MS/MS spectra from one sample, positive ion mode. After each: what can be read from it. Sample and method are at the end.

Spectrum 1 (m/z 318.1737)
254.1754=100 (C14H24NO3+ (CH4OS lost))
166.0534=85 (C5H12NO3S+)
74.0240=39 (C2H4NO2+)
56.0500=33 (C3H6N+)
75.0266=22 (C3H7S+)
208.1697=18 (C13H22NO+)
149.0268=15 (C5H9O3S+)
180.1384=7 (C11H18NO+)
102.0551=6 (C4H8NO2+)
219.0291=6
118.0652=5 (C8H8N+)
135.1169=5 (C10H15+)
318.1740=3 (precursor)
Likely formula C15H27NO4S ([M+H]+, ion C15H28NO4S+). Estimated probability 0.82. It comes off at 4.2 min.

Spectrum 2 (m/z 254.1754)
254.1755=100 (precursor)
208.1699=19 (C13H22NO+ (CH2O2 lost))
180.1384=18 (C11H18NO+ (C3H6O2 lost))
135.1169=5 (C10H15+)
102.0551=3 (C4H8NO2+)
93.0700=3 (C7H9+)
178.1593=3 (C12H20N+ (C2H4O3 lost))
84.0447=2 (C4H6NO+)
107.0856=2 (C8H11+)
67.0546=2 (C5H7+)
69.0702=2 (C5H9+)
56.0501=2 (C3H6N+)
74.0604=2 (C3H8NO+)
79.0546=2 (C6H7+)
Composition C14H24NO3+; not identified further. Estimated probability 0.97. It comes off at 4.2 min.

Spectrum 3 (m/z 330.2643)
170.1178=100 (C9H16NO2+)
188.1284=83 (C9H18NO3+)
109.1014=55 (C8H13+)
184.1334=21 (C10H18NO2+)
152.1071=20 (C9H14NO+)
312.2538=18 (C18H34NO3+ (H2O lost))
67.0546=15 (C5H7+)
330.2647=14 (precursor)
84.0810=14 (C5H10N+)
173.0921=14
57.0704=13 (C4H9+)
158.1539=11 (C9H20NO+)
186.1486=11 (C10H20NO2+)
153.0911=10 (C9H13O2+)
Likely formula C18H35NO4 ([M+H]+, ion C18H36NO4+). Estimated probability 0.75. It comes off at 4.3 min.

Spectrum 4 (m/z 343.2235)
169.1589=100 (C11H21O+)
130.0500=88 (C5H8NO3+)
197.1538=67 (C12H21O2+)
147.0766=48 (C5H11N2O3+)
129.0659=34 (C5H9N2O2+)
84.0446=26 (C4H6NO+)
95.0856=22 (C7H11+)
161.1326=16 (C12H17+)
179.1432=15 (C12H19O+)
81.0701=13 (C6H9+)
214.1803=11 (C12H24NO2+)
101.0711=11 (C4H9N2O+)
102.0551=10 (C4H8NO2+)
343.2232=8 (precursor)
Likely formula C17H30N2O5 ([M+H]+, ion C17H31N2O5+). Class: Carboxylic acids and derivatives. Estimated probability 0.95. It comes off at 4.3 min.

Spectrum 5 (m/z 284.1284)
120.0809=100 (C8H10N+ phenylalanine immonium)
166.0865=45 (C9H12NO2+)
91.0544=25 (C7H7+ benzyl/tropylium)
238.1229=5 (C16H16NO+ (CH2O2 lost))
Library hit: O=C(Cc1ccccc1)NC(Cc1ccccc1)C(=O)O; C17H17NO3; [M+H]+. It comes off at 4.3 min.

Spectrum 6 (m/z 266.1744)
266.1750=100 (precursor)
120.0809=52 (C8H10N+)
220.1700=18 (C14H22NO+ (CH2O2 lost))
248.1649=8 (C15H22NO2+ (H2O lost))
91.0544=4 (C7H7+)
238.1228=2
Composition C15H24NO3+; not identified further. Estimated probability 0.98. It comes off at 4.3 min.

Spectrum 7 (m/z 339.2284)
126.0915=100 (C7H12NO+)
84.0810=38 (C5H10N+)
99.0918=23 (C5H11N2+)
189.1240=20 (C8H17N2O3+)
277.2166=15
321.2538=15
97.0650=12 (C6H9O+)
72.0812=6 (C4H10N+)
147.1169=6 (C11H15+)
143.1181=6 (C7H15N2O+)
81.0701=5 (C6H9+)
95.0857=4 (C7H11+)
55.0184=4
161.1323=4
Likely formula C18H30N2O4 ([M+H]+, ion C18H31N2O4+). Estimated probability 0.87. It comes off at 4.3 min.

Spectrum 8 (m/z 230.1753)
86.0966=100 (C5H12N+)
132.1020=53 (C6H14NO2+ (C6H10O lost))
71.0859=16 (C5H11+)
99.0806=11 (C6H11O+)
184.1698=5 (C11H22NO+ (CH2O2 lost))
Likely formula C12H23NO3 ([M+H]+, ion C12H24NO3+). Estimated probability 0.98. It comes off at 4.4 min.

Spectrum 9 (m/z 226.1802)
100.0758=100 (C5H10NO+)
226.1805=54 (precursor)
180.1749=36 (C12H22N+ (CH2O2 lost))
163.1483=16 (C12H19+ (CH5NO2 lost))
83.0858=14 (C6H11+)
81.0702=14 (C6H9+)
95.0856=12 (C7H11+)
107.0856=10 (C8H11+)
97.1014=9 (C7H13+)
121.1013=8 (C9H13+)
57.0704=7 (C4H9+)
160.0283=7
203.0339=6
93.0701=6 (C7H9+)
Composition C13H24NO2+; not identified further. Estimated probability 1.00. It comes off at 4.4 min.

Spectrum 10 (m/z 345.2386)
245.2227=100 (C13H29N2O2+)
84.0810=99 (C5H10N+)
201.1235=86 (C9H17N2O3+)
102.0915=76 (C5H12NO+)
327.2285=56 (C17H31N2O4+ (H2O lost))
119.1180=26 (C5H15N2O+)
86.0966=15 (C5H12N+)
57.0704=14 (C4H9+)
127.1119=9 (C8H15O+)
101.0235=8 (C4H5O3+)
184.0971=6 (C9H14NO3+)
242.1179=6
85.0888=5
212.2010=4 (C13H26NO+)
Likely formula C17H32N2O5 ([M+H]+, ion C17H33N2O5+). Estimated probability 0.96. It comes off at 4.4 min.

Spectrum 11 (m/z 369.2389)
129.0660=100 (C5H9N2O2+)
130.0500=90 (C5H8NO3+)
147.0766=87 (C5H11N2O3+)
99.0806=86 (C6H11O+)
223.1696=85 (C14H23O2+)
71.0859=56 (C5H11+)
205.1590=51 (C14H21O+)
84.0446=47 (C4H6NO+)
102.0551=28 (C4H8NO2+)
240.1960=26 (C14H26NO2+)
101.0711=25 (C4H9N2O+)
83.0606=21 (C4H7N2+)
369.2381=18 (precursor)
324.2174=18 (C18H30NO4+ (CH3NO lost))
Composition C19H33N2O5+; not identified further. Class: Carboxylic acids and derivatives. Estimated probability 0.99. It comes off at 4.4 min.

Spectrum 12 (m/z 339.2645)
339.2647=100 (precursor)
126.0915=18 (C7H12NO+)
277.2164=13 (C18H29O2+ (CH6N2O lost))
99.0918=12 (C5H11N2+)
321.2539=9 (C19H33N2O2+ (H2O lost))
84.0810=7 (C5H10N+)
97.0650=6 (C6H9O+)
189.1251=5
147.1169=4 (C11H15+)
83.0857=4 (C6H11+)
295.2279=3 (C18H31O3+ (CH4N2 lost))
72.0812=3 (C4H10N+)
161.1325=3 (C12H17+)
81.0701=3 (C6H9+)
Best ion formula, uncertain: C19H35N2O3+. Estimated probability 0.69. It comes off at 4.4 min.

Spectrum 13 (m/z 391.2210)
391.2208=100 (precursor)
263.1621=14 (C14H24NaO3+)
374.1943=13 (C19H29NNaO5+ (NH3 lost))
244.1675=12 (C14H23NNaO+)
151.0480=10 (C5H8N2NaO2+)
152.0320=10 (C5H7NNaO3+)
169.0586=10 (C5H10N2NaO3+)
149.0235=8 (C8H5O3+)
346.1995=7 (C18H29NNaO4+ (CH3NO lost))
123.0531=5 (C4H8N2NaO+)
245.1513=2 (C14H22NaO2+)
198.1492=2 (C11H20NO2+)
97.0397=2 (C4H5N2O+)
71.0860=2 (C5H11+)
Likely formula C19H32N2O5 ([M+Na]+, ion C19H32N2NaO5+). Estimated probability 0.98. It comes off at 4.4 min.

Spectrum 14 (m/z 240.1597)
72.0812=100 (C4H10N+)
118.0864=74 (C5H12NO2+)
194.1542=58 (C12H20NO+ (CH2O2 lost))
95.0857=49 (C7H11+)
240.1598=14 (precursor)
81.0702=8 (C6H9+)
67.0547=6 (C5H7+)
55.0548=5 (C4H7+)
116.0708=5 (C5H10NO2+)
123.0806=3 (C8H11O+)
126.0915=3 (C7H12NO+)
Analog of FA 8:2 amide of leucine; mass difference -14.0157, -CH2. So [M+H]+ of C13H21NO3. Suggests one CH2 fewer (demethylated form or lower homolog). It comes off at 4.5 min.

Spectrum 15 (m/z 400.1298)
382.1195=100 (C23H16N3O3+ (H2O lost))
400.1297=43 (precursor)
364.1086=35 (C23H14N3O2+ (2 H2O lost))
253.0976=12 (C15H13N2O2+)
100.0758=10
120.0448=9 (C7H6NO+)
263.0830=9
84.0810=8
144.1387=8
142.1228=6
70.0656=6 (C4H8N+)
336.1129=5 (C22H14N3O+ (CH2O2 + H2O lost))
354.1249=5 (C22H16N3O2+ (CH2O2 lost))
285.1028=5 (C19H13N2O+)
Likely formula C23H17N3O4 ([M+H]+, ion C23H18N3O4+). Estimated probability 0.76. It comes off at 4.5 min.

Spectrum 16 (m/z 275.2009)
275.2010=100 (precursor)
133.1013=22 (C10H13+)
119.0856=18 (C9H11+)
147.1170=17 (C11H15+)
105.0700=16 (C8H9+)
81.0702=14 (C6H9+)
257.1905=12 (C18H25O+ (H2O lost))
131.0857=12 (C10H11+)
91.0544=11 (C7H7+)
95.0857=10 (C7H11+)
67.0547=10 (C5H7+)
93.0700=9 (C7H9+)
145.1013=9 (C11H13+)
107.0857=8 (C8H11+)
Composition C18H27O2+; not identified further. Class: Fatty Acyls. Estimated probability 1.00. It comes off at 4.5 min.

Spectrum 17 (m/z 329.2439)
126.0915=100 (C7H12NO+)
84.0810=34 (C5H10N+)
189.1236=28 (C8H17N2O3+)
143.1181=7 (C7H15N2O+)
Likely formula C17H32N2O4 ([M+H]+, ion C17H33N2O4+). Class: Carboxylic acids and derivatives. Estimated probability 1.00. It comes off at 4.5 min.

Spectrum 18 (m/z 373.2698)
130.0501=100 (C5H8NO3+)
129.0660=48 (C5H9N2O2+)
147.0766=38 (C5H11N2O3+)
84.0446=22 (C4H6NO+)
83.0606=14 (C4H7N2+)
101.0711=11 (C4H9N2O+)
355.2597=9 (C19H35N2O4+ (H2O lost))
209.1903=7 (C14H25O+)
226.2169=5 (C14H28NO+)
102.0552=5 (C4H8NO2+)
338.2330=4
109.1014=4
121.1014=4
191.1794=4
Likely formula C19H36N2O5 ([M+H]+, ion C19H37N2O5+). Estimated probability 0.99. It comes off at 4.5 min.
Ranked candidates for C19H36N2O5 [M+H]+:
- 3-hydroxytetradecanoyl glutamine, CCCCCCCCCCCC(O)CC(=O)NC(CCC(N)=O)C(=O)O (in silico): 12%
- something else: 88%

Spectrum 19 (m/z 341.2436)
126.0915=100 (C7H12NO+)
84.0810=34 (C5H10N+)
189.1236=29 (C8H17N2O3+)
143.1181=7 (C7H15N2O+)
Likely formula C18H32N2O4 ([M+H]+, ion C18H33N2O4+). Class: Carboxylic acids and derivatives. Estimated probability 0.99. It comes off at 4.5 min.

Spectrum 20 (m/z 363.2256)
363.2261=100 (precursor)
165.1001=24 (C7H14N2NaO+)
166.0842=21 (C7H13NNaO2+)
211.1054=17 (C8H16N2NaO3+)
345.2136=2
150.0894=1
Likely formula C18H32N2O4 ([M+Na]+, ion C18H32N2NaO4+). Estimated probability 0.99. It comes off at 4.5 min.

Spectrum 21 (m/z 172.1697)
172.1698=100 (precursor)
88.0759=27 (C4H10NO+ (C6H12 lost))
102.0915=13 (C5H12NO+ (C5H10 lost))
57.0704=7 (C4H9+)
74.0604=7 (C3H8NO+ (C7H14 lost))
116.1072=3 (C6H14NO+ (C4H8 lost))
71.0859=3 (C5H11+)
131.0536=2
69.0703=2 (C5H9+)
85.1014=1 (C6H13+ (C4H9NO lost))
85.0478=1
84.0446=1
71.0495=1
81.0701=1
Composition C10H22NO+; not identified further. Estimated probability 1.00. It comes off at 4.5 min.

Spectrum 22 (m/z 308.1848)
136.0759=100 (C8H10NO+ tyrosine immonium)
182.0814=66 (C9H12NO3+)
165.0549=57 (C9H9O3+)
290.2117=53
57.0704=17 (C4H9+)
124.0758=13
123.0442=8 (C7H7O2+)
147.0442=6 (C9H7O2+)
119.0492=6 (C8H7O+)
262.2167=5
127.1118=5 (C8H15O+)
108.0809=4
Tyr-C8:0, C17H25NO4, [M+H]+, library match (level 2). SMILES C(C)CCCCCC(=O)NC(Cc1ccc(O)cc1)C(=O)O. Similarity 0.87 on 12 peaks. It comes off at 4.5 min.

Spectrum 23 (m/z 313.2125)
130.0500=100 (C5H8NO3+)
159.0766=69 (C6H11N2O3+)
113.0710=45 (C5H9N2O+)
70.0655=37 (C4H8N+)
129.0660=36 (C5H9N2O2+)
147.0766=34 (C5H11N2O3+)
84.0446=29 (C4H6NO+)
71.0859=23 (C5H11+)
115.0867=17 (C5H11N2O+)
81.0701=15 (C6H9+)
83.0606=15 (C4H7N2+)
57.0704=15 (C4H9+)
114.0551=14 (C5H8NO2+)
95.0856=14 (C7H11+)
Composition C16H29N2O4+; not identified further. Class: Carboxylic acids and derivatives. Estimated probability 1.00. It comes off at 4.5 min.

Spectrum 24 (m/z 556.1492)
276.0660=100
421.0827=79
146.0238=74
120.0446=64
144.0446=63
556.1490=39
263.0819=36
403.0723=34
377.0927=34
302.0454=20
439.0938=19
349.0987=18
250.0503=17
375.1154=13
No annotation. It comes off at 4.6 min.

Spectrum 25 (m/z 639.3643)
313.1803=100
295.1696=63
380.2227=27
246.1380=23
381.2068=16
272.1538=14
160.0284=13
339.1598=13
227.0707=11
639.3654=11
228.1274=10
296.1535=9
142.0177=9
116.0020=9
No confident match or formula. It comes off at 4.6 min.

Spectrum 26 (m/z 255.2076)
172.1698=100 (C10H22NO+ (C4H5NO lost))
84.0446=67 (C4H6NO+)
83.0606=50 (C4H7N2+)
101.0711=13 (C4H9N2O+)
88.0759=4
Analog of Gln-C10:0 (CCCCCCCCCC(=O)NC(CCC(N)=O)C(=O)O); mass difference -46.0055, -CH2O2. Likely C14H26N2O2, observed as [M+H]+. The link is tentative. It comes off at 4.6 min.

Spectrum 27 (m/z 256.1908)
256.1910=100 (precursor)
210.1855=35 (C13H24NO+ (CH2O2 lost))
84.0446=14 (C4H6NO+)
102.0551=11 (C4H8NO2+)
180.1748=10 (C12H22N+ (C2H4O3 lost))
173.1733=4
71.0859=3 (C5H11+)
155.1431=3 (C10H19O+)
95.0857=3 (C7H11+)
81.0701=2 (C6H9+)
85.1013=2 (C6H13+)
83.0605=2
57.0704=2 (C4H9+)
172.1696=2 (C10H22NO+ (C4H4O2 lost))
Composition C14H26NO3+; not identified further. Class: Carboxylic acids and derivatives. Estimated probability 0.99. It comes off at 4.6 min.

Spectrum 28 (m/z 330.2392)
159.0767=100 (C6H11N2O3+)
113.0711=27 (C5H9N2O+)
70.0656=23
313.2126=20 (C16H29N2O4+ (NH3 lost))
115.0867=16 (C5H11N2O+)
71.0859=15
155.1432=15 (C10H19O+)
114.0551=10 (C5H8NO2+)
81.0702=9 (C6H9+)
95.0856=9 (C7H11+)
85.1014=9 (C6H13+)
57.0705=8
172.1695=4 (C10H22NO+)
C16H31N3O4, [M+H]+, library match (level 2). SMILES CCCCCCCCCC(=O)NC(CCCNC(N)=O)C(=O)O. It comes off at 4.6 min.

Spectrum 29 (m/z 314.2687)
172.1335=100 (C9H18NO2+)
142.1593=41 (C9H20N+)
154.1228=35 (C9H16NO+)
109.1014=9 (C8H13+)
314.2692=7 (precursor)
130.0501=5 (C5H8NO3+)
69.0703=5 (C5H9+)
245.1064=5
57.0705=4
227.0958=4
56.0500=4
Composition C18H36NO3+; not identified further. Estimated probability 0.99. It comes off at 4.6 min.

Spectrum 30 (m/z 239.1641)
99.0806=100 (C6H11O+)
71.0859=91 (C5H11+)
155.0704=89 (C8H11O3+ (C6H12 lost))
69.0703=85 (C5H9+)
239.1639=56 (precursor)
179.1432=44 (C12H19O+ (C2H4O2 lost))
95.0857=44 (C7H11+)
81.0701=34 (C6H9+)
107.0493=33 (C7H7O+)
79.0545=28 (C6H7+)
197.1537=26 (C12H21O2+ (C2H2O lost))
55.0548=25 (C4H7+)
161.1328=24 (C12H17+ (C2H6O3 lost))
137.0600=23 (C8H9O2+)
Composition C14H23O3+; not identified further. Estimated probability 0.99. It comes off at 4.6 min.

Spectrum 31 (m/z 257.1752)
197.1538=100 (C12H21O2+ (C2H4O2 lost))
99.0806=86 (C6H11O+)
71.0859=56 (C5H11+)
239.1631=27
95.0856=24 (C7H11+)
144.0446=19
123.0805=15 (C8H11O+)
81.0701=14 (C6H9+)
221.1540=14 (C14H21O2+ (2 H2O lost))
107.0492=13 (C7H7O+)
155.0706=10 (C8H11O3+)
145.1016=8 (C11H13+)
79.0545=8 (C6H7+)
179.1432=8 (C12H19O+ (C2H6O3 lost))
Composition C14H25O4+; not identified further. Estimated probability 0.99. It comes off at 4.7 min.

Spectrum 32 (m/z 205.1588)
205.1591=100 (precursor)
149.0963=26 (C10H13O+ (C4H8 lost))
187.1484=25 (C14H19+ (H2O lost))
121.1013=22 (C9H13+ (C5H8O lost))
133.1013=15 (C10H13+ (C4H8O lost))
135.0806=15 (C9H11O+ (C5H10 lost))
131.0856=14 (C10H11+ (C4H10O lost))
107.0856=13 (C8H11+ (C6H10O lost))
93.0700=12 (C7H9+)
145.1015=12 (C11H13+ (C3H8O lost))
95.0857=9 (C7H11+)
67.0546=9 (C5H7+)
81.0701=9 (C6H9+)
79.0545=9 (C6H7+)
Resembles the [M+H-H2O]+ spectrum of 2-Methyl-6-methylidene-9-propan-2-yl-11-oxatricyclo[6.2.1.01,5]undecan-8-ol (C=C1CC2(O)OC3(CC2C(C)C)C(C)CCC13, m/z 219.1743); the precursor differs by -CH2. Ion formula C14H21O+. Treat the relationship as a lead only. It comes off at 4.7 min.

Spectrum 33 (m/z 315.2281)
161.0923=100 (C6H13N2O3+)
187.0755=58
144.0657=58 (C6H10NO3+)
143.0817=56 (C6H11N2O2+)
98.0602=56 (C5H8NO+)
115.0867=53 (C5H11N2O+)
130.0500=35 (C5H8NO3+)
84.0446=20 (C4H6NO+)
158.1178=14 (C8H16NO2+)
97.0761=12 (C5H9N2+)
159.1214=11
95.0856=7 (C7H11+)
315.2291=7 (precursor)
269.1549=5
Likely formula C16H30N2O4 ([M+H]+, ion C16H31N2O4+). Estimated probability 0.97. It comes off at 4.7 min.
Ranked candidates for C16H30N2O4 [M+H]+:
- CCCCCCCCCC(=O)NC(CCC(=O)NC)C(=O)O (in silico): 13%
- 5-amino-2-[decanoyl(methyl)amino]-5-oxopentanoic acid, CCCCCCCCCC(=O)N(C)C(CCC(N)=O)C(=O)O: 10%
- 5-amino-5-oxo-2-(undecanoylamino)pentanoic acid, CCCCCCCCCCC(=O)NC(CCC(N)=O)C(=O)O: 9%
- something else: 68%

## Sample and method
Source given for the study: Bacteria
MS platform: Q Exactive
Preparation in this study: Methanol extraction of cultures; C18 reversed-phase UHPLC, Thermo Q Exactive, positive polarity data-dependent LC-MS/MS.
Strain: JB182
Data set: Cheese culture extracts 20190516
Keywords: cheese, bacteria, siderophore
Accession: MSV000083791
